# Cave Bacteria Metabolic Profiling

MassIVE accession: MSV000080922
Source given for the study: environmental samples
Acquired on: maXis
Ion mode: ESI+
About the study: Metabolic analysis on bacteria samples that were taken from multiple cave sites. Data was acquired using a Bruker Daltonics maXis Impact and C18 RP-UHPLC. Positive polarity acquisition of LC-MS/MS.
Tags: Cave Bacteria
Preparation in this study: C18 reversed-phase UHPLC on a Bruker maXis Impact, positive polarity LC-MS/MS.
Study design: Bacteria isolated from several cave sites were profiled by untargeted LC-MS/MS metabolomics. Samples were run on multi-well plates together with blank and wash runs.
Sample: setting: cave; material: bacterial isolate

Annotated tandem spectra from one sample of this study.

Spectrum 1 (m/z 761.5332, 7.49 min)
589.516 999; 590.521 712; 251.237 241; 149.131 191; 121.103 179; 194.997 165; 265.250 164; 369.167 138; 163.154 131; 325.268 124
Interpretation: Assigned ions: 265.250 C18H33O+, 251.237 C17H31O+, 149.131 C11H17+. Tentative composition C41H78O10P+.

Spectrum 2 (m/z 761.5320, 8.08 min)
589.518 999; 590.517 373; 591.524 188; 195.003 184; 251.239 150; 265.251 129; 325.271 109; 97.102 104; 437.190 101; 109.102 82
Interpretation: Main product ions: 325.271 C20H37O3+, 265.251 C18H33O+, 251.239 C17H31O+. Likely formula C41H77O10P ([M+H]+, ion C41H78O10P+). Confidence 0.95.

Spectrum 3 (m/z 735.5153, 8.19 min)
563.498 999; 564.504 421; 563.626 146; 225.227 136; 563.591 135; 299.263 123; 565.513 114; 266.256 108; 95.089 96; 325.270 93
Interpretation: Tentative composition C39H76O10P+.

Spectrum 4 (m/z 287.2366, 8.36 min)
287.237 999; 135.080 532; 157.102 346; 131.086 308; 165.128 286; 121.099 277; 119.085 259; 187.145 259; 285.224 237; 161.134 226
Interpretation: Fragment formulas: 157.102 C12H13+, 135.080 C9H11O+. The ion is C20H31O+. Confidence 0.99.

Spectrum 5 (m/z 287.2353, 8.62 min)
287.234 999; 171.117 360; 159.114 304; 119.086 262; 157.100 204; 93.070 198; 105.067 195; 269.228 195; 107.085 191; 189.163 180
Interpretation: Main product ions: 269.228 C20H29+, 171.117 C13H15+, 157.100 C12H13+, 119.086 C9H11+, 107.085 C8H11+, 93.070 C7H9+. The ion is C20H31O+. Confidence 0.97.

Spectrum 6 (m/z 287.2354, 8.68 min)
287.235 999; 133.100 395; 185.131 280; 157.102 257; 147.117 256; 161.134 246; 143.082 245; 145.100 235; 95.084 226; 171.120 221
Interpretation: Fragments: 185.131 C14H17+, 157.102 C12H13+, 147.117 C11H15+, 133.100 C10H13+. The ion is C20H31O+. Confidence 0.95.

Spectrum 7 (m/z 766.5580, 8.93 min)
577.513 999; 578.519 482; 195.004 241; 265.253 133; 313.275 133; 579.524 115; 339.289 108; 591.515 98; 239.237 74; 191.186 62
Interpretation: Fragments: 339.289 C21H39O3+, 313.275 C19H37O3+, 265.253 C18H33O+, 195.004 C5H8O6P+. [M+NH4]+ of PG 34:1, C40H77O10P (rule-based lipid annotation). Sum composition; the individual chains are not resolved.

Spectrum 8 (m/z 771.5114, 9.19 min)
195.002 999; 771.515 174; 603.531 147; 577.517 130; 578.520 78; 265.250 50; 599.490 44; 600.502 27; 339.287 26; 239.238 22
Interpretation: Likely formula C40H77O10P ([M+Na]+, ion C40H77NaO10P+). Confidence 0.95.
